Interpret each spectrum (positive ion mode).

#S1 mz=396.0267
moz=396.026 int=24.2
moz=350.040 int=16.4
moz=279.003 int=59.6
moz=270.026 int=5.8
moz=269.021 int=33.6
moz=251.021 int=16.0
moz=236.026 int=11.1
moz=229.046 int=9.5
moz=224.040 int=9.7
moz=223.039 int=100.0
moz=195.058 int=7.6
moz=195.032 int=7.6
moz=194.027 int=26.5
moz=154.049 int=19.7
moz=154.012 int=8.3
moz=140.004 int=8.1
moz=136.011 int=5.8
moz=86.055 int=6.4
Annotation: Ion C16H9F3N3O4S+; neutral C16H8F3N3O4S, RDBE 13; structure open. Retention time: 3.0 min.
Annotated peaks: 396.026: precursor; 350.040: C15H7F3N3O4+; 269.021: C11H7F2N2O2S+; 136.011: C3HF3N3+

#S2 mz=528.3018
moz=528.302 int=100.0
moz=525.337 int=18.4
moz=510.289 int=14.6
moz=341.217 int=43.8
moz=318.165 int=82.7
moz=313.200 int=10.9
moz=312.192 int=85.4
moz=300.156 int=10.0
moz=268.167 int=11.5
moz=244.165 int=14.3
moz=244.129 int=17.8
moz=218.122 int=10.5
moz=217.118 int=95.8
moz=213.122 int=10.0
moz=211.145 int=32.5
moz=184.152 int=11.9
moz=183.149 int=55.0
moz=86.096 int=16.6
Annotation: Ion C24H42N5O8+, likely [M+H]+ of C24H41N5O8; structure open. Likely class: Polypeptides. Retention time: 1.7 min.
Ranked candidates for C24H41N5O8 [M+H]+: CCC(C)C(NC(=O)C1CCCN1)C(=O)NC(C(=O)N1CCCC1C(=O)NC(C(=O)O)C(C)O)C(C)O (in silico), p=0.08; CC(C)CC(NC(=O)C1CCCN1)C(=O)NC(C(=O)N1CCCC1C(=O)NC(C(=O)O)C(C)O)C(C)O (in silico), p=0.05; other, p=0.87
Annotated peaks: 528.302: precursor; 510.289: C24H40N5O7+; 318.165: C13H24N3O6+; 313.200: C17H29O5+; 312.192: C15H26N3O4+; 300.156: C13H22N3O5+; 244.165: C11H22N3O3+; 244.129: C10H18N3O4+; 217.118: C9H17N2O4+; 211.145: C11H19N2O2+; 183.149: C10H19N2O+; 86.096: C5H12N+

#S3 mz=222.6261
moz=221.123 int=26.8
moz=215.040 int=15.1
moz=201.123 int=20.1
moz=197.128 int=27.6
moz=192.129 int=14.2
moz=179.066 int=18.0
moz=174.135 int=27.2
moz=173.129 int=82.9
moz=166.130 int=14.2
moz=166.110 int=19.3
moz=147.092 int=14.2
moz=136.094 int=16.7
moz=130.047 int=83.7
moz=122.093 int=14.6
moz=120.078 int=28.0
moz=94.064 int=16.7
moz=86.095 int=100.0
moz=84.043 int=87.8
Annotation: Not annotated. Retention time: 1.3 min.

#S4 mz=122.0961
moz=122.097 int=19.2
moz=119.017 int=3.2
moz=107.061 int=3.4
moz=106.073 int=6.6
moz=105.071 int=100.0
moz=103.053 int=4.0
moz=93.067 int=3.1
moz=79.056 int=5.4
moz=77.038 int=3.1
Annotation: Composition C8H12N+; not identified further. Likely class: Benzene and substituted derivatives. Retention time: 1.7 min.
Annotated peaks: 122.097: precursor; 105.071: C8H9+

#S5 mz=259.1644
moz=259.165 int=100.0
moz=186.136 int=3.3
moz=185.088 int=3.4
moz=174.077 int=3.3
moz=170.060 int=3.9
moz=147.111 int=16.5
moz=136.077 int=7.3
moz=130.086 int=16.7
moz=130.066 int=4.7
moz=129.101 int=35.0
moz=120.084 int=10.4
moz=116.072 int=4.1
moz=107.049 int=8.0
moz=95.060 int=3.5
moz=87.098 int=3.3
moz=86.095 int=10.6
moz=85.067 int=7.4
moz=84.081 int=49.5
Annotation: Ion C12H23N2O4+, likely [M+H]+ of C12H22N2O4; structure open. Likely class: Carboxylic acids and derivatives. Retention time: 1.9 min.
Annotated peaks: 259.165: precursor; 174.077: C7H12NO4+; 147.111: C6H15N2O2+; 136.077: C8H10NO+; 130.086: C6H12NO2+; 130.066: C9H8N+; 129.101: C6H13N2O+; 107.049: C7H7O+; 95.060: C5H7N2+; 86.095: C5H12N+; 84.081: C5H10N+

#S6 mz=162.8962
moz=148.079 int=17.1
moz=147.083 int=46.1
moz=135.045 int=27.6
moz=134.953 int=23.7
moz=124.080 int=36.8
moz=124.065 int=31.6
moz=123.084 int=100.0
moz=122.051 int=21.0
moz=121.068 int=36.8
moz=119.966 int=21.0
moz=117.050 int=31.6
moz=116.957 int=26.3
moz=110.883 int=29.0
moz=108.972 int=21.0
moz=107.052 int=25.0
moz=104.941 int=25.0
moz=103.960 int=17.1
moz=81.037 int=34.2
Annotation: No confident match or formula. Retention time: 8.9 min.

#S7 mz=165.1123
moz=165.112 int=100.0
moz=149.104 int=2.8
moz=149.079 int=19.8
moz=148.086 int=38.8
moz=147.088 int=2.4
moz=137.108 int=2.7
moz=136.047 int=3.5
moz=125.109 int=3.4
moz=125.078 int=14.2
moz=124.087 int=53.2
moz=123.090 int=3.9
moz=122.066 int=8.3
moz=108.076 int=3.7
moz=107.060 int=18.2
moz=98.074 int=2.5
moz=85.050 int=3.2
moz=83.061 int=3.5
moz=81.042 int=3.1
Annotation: Composition C8H13N4+; not identified further. Retention time: 10.0 min.
Annotated peaks: 165.112: precursor; 148.086: C8H10N3+; 125.109: C7H13N2+; 124.087: C6H10N3+; 123.090: C7H11N2+; 107.060: C6H7N2+; 83.061: C4H7N2+

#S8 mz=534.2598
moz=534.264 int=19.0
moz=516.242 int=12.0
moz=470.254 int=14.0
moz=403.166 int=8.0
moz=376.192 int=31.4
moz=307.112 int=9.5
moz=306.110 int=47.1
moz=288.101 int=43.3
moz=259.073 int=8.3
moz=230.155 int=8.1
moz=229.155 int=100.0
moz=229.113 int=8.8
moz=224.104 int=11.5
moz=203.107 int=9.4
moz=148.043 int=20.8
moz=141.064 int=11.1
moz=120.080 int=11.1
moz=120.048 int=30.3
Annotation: Ion C22H40N5O8S+, likely [M+H]+ of C22H39N5O8S; structure open. Likely class: Polypeptides. Retention time: 1.8 min.
Annotated peaks: 534.264: precursor; 516.242: C22H38N5O7S+; 306.110: C11H20N3O5S+; 229.155: C11H21N2O3+; 203.107: C13H15O2+; 148.043: C5H10NO2S+; 120.080: C8H10N+; 120.048: C4H10NOS+

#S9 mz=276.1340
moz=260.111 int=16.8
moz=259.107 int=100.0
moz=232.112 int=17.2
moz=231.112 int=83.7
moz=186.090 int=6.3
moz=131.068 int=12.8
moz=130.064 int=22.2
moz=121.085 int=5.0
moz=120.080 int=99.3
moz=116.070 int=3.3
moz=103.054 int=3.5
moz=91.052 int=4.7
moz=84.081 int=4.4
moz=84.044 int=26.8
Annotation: Composition C14H18N3O3+; not identified further. Likely class: Carboxylic acids and derivatives. Retention time: 1.7 min.
Ranked candidates for C14H17N3O3 [M+H]+: Cyclo(S-Phe-S-Gln), NC(=O)CCC1NC(=O)C(Cc2ccccc2)NC1=O, p=0.30; other, p=0.70
Annotated peaks: 259.107: C14H15N2O3+; 231.112: C13H15N2O2+; 186.090: C12H12NO+; 130.064: C9H8N+; 120.080: C8H10N+; 84.081: C5H10N+; 84.044: C4H6NO+

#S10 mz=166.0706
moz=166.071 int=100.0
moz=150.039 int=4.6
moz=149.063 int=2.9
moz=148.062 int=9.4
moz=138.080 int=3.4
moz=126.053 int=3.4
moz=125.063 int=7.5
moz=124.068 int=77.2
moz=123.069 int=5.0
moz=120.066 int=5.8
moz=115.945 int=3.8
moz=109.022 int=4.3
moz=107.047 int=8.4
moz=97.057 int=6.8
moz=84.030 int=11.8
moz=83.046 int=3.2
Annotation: Not annotated. Retention time: 7.5 min.

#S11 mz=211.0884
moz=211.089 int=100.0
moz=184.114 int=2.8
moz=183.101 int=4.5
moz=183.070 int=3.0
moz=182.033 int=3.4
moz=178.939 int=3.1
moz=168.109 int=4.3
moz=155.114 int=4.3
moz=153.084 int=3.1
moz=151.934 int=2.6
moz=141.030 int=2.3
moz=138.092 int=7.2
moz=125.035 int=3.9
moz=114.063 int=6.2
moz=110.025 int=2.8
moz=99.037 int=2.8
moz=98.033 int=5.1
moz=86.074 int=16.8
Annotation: Not annotated. Retention time: 6.1 min.

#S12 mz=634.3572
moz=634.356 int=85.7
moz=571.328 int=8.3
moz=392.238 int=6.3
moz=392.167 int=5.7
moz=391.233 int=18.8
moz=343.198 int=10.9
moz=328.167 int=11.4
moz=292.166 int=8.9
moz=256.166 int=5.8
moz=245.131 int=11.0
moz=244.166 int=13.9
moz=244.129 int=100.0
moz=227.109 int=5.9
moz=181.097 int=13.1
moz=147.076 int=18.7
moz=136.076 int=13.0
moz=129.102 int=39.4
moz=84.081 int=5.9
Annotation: Ion C30H48N7O8+, likely [M+H]+ of C30H47N7O8; structure open. Likely class: Carboxylic acids and derivatives. Retention time: 1.5 min.
Ranked candidates for C30H47N7O8 [M+H]+: CC(C)C(NC(=O)C(CCCCN)NC(=O)C(N)Cc1ccc(O)cc1)C(=O)N1CCCC1C(=O)NC(CCC(N)=O)C(=O)O (in silico), p=0.21; CC(C)C(NC(=O)C(Cc1ccc(O)cc1)NC(=O)C(N)CCCCN)C(=O)N1CCCC1C(=O)NC(CCC(N)=O)C(=O)O (in silico), p=0.04; other, p=0.75
Annotated peaks: 634.356: precursor; 244.166: C11H22N3O3+; 181.097: C9H13N2O2+; 147.076: C5H11N2O3+; 136.076: C8H10NO+; 129.102: C6H13N2O+; 84.081: C5H10N+

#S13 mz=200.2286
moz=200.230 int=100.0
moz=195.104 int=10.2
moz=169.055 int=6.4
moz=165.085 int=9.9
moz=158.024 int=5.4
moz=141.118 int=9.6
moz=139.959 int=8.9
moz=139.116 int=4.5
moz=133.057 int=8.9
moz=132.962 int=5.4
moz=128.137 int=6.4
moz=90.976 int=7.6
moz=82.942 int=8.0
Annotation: Unassigned. Retention time: 9.4 min.

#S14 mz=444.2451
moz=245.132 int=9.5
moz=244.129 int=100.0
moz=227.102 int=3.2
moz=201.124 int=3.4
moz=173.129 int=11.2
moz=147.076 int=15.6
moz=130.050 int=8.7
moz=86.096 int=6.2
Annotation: Ion C19H34N5O7+, likely [M+H]+ of C19H33N5O7; structure open. Retention time: 1.3 min.
Ranked candidates for C19H33N5O7 [M+H]+: CCC(C)C(NC(=O)C(N)CO)C(=O)N1CCCC1C(=O)NC(CCC(N)=O)C(=O)O (in silico), p=0.13; CC(C)CC(NC(=O)C(N)CO)C(=O)N1CCCC1C(=O)NC(CCC(N)=O)C(=O)O (in silico), p=0.06; other, p=0.81
Annotated peaks: 244.129: C10H18N3O4+; 173.129: C8H17N2O2+; 147.076: C5H11N2O3+; 130.050: C5H8NO3+; 86.096: C5H12N+

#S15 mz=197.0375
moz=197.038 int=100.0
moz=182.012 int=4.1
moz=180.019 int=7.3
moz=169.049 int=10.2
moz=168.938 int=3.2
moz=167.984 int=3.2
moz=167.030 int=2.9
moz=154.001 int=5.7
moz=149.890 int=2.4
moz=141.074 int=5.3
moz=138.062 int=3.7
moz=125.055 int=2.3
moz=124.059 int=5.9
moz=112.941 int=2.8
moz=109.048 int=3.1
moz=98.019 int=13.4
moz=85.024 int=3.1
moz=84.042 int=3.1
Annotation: Unassigned. Retention time: 3.3 min.

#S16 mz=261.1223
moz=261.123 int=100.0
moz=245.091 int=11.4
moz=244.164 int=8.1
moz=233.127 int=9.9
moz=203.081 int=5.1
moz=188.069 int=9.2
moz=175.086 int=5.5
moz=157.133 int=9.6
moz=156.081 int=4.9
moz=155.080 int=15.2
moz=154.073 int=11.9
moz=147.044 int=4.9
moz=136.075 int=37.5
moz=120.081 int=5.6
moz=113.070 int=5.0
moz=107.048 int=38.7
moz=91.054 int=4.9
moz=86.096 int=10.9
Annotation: cyclo(tyrosyl-prolyl), O=C1NC(Cc2ccc(O)cc2)C(=O)N2CCCC12 or a close isomer (C14H16N2O3, [M+H]+). Likely class: Carboxylic acids and derivatives. Retention time: 1.3 min.
Ranked candidates for C14H16N2O3 [M+H]+: cyclo(tyrosyl-prolyl), O=C1NC(Cc2ccc(O)cc2)C(=O)N2CCCC12, p=0.93; other, p=0.07
Annotated peaks: 261.123: precursor; 245.091: C13H13N2O3+; 233.127: C13H17N2O2+; 203.081: C11H11N2O2+; 188.069: C11H10NO2+; 175.086: C10H11N2O+; 155.080: C7H11N2O2+; 147.044: C9H7O2+; 136.075: C8H10NO+; 120.081: C8H10N+; 113.070: C5H9N2O+; 107.048: C7H7O+; 91.054: C7H7+; 86.096: C5H12N+

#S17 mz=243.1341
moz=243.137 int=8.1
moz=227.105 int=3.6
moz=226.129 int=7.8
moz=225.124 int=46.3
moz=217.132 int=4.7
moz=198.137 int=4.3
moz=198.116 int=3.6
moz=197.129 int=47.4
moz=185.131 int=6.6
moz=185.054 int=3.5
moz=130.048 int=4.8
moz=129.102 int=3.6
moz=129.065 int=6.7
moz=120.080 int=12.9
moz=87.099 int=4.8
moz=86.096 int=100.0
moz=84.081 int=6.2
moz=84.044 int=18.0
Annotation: Ion C11H19N2O4+, likely [M+H]+ of C11H18N2O4; structure open. Likely class: Carboxylic acids and derivatives. Retention time: 2.1 min.
Ranked candidates for C11H18N2O4 [M+H]+: CC(C)CC1NC(=O)C(CCC(=O)O)NC1=O, p=0.38; Pyroglutamylleucine, CC(C)CC(NC(=O)C1CCC(=O)N1)C(=O)O, p=0.06; 3-(5-butan-2-yl-3,6-dioxopiperazin-2-yl)propanoic acid, CCC(C)C1NC(=O)C(CCC(=O)O)NC1=O, p=0.06; other, p=0.50
Annotated peaks: 225.124: C11H17N2O3+; 197.129: C10H17N2O2+; 129.065: C5H9N2O2+; 120.080: C8H10N+; 86.096: C5H12N+; 84.081: C5H10N+; 84.044: C4H6NO+

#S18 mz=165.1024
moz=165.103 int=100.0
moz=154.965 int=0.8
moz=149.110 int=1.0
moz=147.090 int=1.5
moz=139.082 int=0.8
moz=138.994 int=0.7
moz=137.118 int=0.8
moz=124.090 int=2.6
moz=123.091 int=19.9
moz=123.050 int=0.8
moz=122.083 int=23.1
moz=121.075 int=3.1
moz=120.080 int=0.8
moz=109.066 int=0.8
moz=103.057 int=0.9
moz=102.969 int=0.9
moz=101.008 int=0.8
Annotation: Ion C9H13N2O+, likely [M+H]+ of C9H12N2O; structure open. Likely class: Diazines. Retention time: 2.0 min.
Annotated peaks: 165.103: precursor; 123.091: C7H11N2+; 121.075: C7H9N2+

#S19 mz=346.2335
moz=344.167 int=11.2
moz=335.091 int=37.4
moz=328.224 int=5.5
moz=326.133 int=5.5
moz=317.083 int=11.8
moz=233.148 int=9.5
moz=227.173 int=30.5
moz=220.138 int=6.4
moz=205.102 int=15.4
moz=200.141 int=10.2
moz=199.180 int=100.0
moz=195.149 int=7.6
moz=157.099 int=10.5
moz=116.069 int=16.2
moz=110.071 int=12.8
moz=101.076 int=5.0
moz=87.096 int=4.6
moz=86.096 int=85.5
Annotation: Ion C16H32N3O5+, likely [M+H]+ of C16H31N3O5; structure open. Likely class: Polypeptides. Retention time: 1.6 min.
Annotated peaks: 328.224: C16H30N3O4+; 233.148: C10H21N2O4+; 227.173: C12H23N2O2+; 199.180: C11H23N2O+; 195.149: C11H19N2O+; 157.099: C12H13+; 116.069: C5H10NO2+; 110.071: C5H8N3+; 86.096: C5H12N+

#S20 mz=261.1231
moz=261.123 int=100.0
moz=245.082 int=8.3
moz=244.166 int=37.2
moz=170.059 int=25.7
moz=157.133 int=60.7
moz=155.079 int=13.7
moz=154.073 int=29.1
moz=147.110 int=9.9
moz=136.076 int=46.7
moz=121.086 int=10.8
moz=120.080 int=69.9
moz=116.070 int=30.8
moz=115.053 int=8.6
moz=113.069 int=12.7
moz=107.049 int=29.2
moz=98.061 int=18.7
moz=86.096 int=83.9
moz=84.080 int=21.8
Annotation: cyclo(tyrosyl-prolyl), O=C1NC(Cc2ccc(O)cc2)C(=O)N2CCCC12 or a close isomer (C14H16N2O3, [M+H]+). Retention time: 1.8 min.
Ranked candidates for C14H16N2O3 [M+H]+: cyclo(tyrosyl-prolyl), O=C1NC(Cc2ccc(O)cc2)C(=O)N2CCCC12, p=0.46; O=C1NC2CCCN(C2=O)C1Cc1ccc(O)cc1, p=0.05; other, p=0.49
Annotated peaks: 261.123: precursor; 170.059: C11H8NO+; 136.076: C8H10NO+; 120.080: C8H10N+; 116.070: C5H10NO2+; 115.053: C9H7+; 107.049: C7H7O+; 98.061: C5H8NO+; 86.096: C5H12N+; 84.080: C5H10N+

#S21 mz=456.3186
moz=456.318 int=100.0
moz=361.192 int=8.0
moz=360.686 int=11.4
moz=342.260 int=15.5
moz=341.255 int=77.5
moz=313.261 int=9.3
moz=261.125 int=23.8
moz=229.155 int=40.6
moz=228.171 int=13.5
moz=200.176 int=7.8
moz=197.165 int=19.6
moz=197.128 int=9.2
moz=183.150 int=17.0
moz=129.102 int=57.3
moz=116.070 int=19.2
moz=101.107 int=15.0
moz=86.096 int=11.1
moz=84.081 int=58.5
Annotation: Ion C22H42N5O5+, likely [M+H]+ of C22H41N5O5; structure open. Retention time: 1.4 min.
Ranked candidates for C22H41N5O5 [M+H]+: CC(C)CC(NC(=O)C(NC(=O)C(N)CCCCN)C(C)C)C(=O)N1CCCC1C(=O)O (in silico), p=0.09; CCC(C)C(NC(=O)C(NC(=O)C(N)CCCCN)C(C)C)C(=O)N1CCCC1C(=O)O (in silico), p=0.03; other, p=0.88
Annotated peaks: 456.318: precursor; 341.255: C17H33N4O3+; 229.155: C11H21N2O3+; 228.171: C11H22N3O2+; 200.176: C10H22N3O+; 197.165: C11H21N2O+; 197.128: C10H17N2O2+; 183.150: C10H19N2O+; 129.102: C6H13N2O+; 116.070: C5H10NO2+; 101.107: C5H13N2+; 86.096: C5H12N+; 84.081: C5H10N+

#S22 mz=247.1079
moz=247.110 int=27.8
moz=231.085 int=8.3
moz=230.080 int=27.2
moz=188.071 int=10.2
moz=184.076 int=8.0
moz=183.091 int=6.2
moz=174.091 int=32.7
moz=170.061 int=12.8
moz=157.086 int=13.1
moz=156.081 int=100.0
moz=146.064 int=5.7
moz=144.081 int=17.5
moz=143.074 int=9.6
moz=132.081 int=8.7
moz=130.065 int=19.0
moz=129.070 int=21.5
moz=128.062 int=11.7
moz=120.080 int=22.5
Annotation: Composition C13H15N2O3+; not identified further. Retention time: 1.4 min.
Annotated peaks: 247.110: precursor; 230.080: C13H12NO3+; 188.071: C11H10NO2+; 184.076: C12H10NO+; 183.091: C12H11N2+; 174.091: C11H12NO+; 170.061: C11H8NO+; 156.081: C11H10N+; 144.081: C10H10N+; 132.081: C9H10N+; 130.065: C9H8N+; 129.070: C10H9+; 120.080: C8H10N+

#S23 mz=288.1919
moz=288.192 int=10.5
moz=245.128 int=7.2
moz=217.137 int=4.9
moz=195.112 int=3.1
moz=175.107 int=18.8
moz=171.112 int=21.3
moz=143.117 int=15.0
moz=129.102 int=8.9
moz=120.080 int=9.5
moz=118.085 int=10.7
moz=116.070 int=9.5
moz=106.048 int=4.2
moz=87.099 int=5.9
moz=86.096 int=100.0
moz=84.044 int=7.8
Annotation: Ion C13H26N3O4+, likely [M+H]+ of C13H25N3O4; structure open. Likely class: Polypeptides. Retention time: 2.0 min.
Ranked candidates for C13H25N3O4 [M+H]+: Leu-Gly-Val, CC(C)CC(N)C(=O)NCC(=O)NC(C(=O)O)C(C)C, p=0.28; Ile-Gly-Val, CCC(C)C(N)C(=O)NCC(=O)NC(C(=O)O)C(C)C, p=0.17; other, p=0.55
Annotated peaks: 288.192: precursor; 175.107: C7H15N2O3+; 171.112: C8H15N2O2+; 143.117: C7H15N2O+; 129.102: C6H13N2O+; 120.080: C8H10N+; 118.085: C5H12NO2+; 116.070: C5H10NO2+; 106.048: C3H8NO3+; 86.096: C5H12N+; 84.044: C4H6NO+

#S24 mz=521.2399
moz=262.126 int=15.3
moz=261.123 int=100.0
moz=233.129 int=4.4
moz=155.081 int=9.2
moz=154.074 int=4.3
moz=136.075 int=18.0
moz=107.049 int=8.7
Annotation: Composition C28H33N4O6+; not identified further. Likely class: Carboxylic acids and derivatives. Retention time: 1.5 min.
Annotated peaks: 261.123: C14H17N2O3+; 233.129: C13H17N2O2+; 155.081: C7H11N2O2+; 136.075: C8H10NO+; 107.049: C7H7O+

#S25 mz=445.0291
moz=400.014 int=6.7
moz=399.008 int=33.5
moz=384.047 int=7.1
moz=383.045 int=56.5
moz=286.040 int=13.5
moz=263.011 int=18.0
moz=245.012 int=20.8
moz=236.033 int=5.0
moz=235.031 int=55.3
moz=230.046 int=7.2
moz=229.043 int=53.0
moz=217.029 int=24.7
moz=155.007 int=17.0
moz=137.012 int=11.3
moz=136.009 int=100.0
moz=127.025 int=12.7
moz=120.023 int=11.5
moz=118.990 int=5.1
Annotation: No confident match or formula. Retention time: 2.8 min.

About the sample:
Species named by the depositors: Escherichia coli
MS platform: maXis 4G
This injection: extract: solid-phase extraction, methanol eluate; material: culture supernatant; medium: tryptic soy broth
Dataset: AMG Bloom Attack
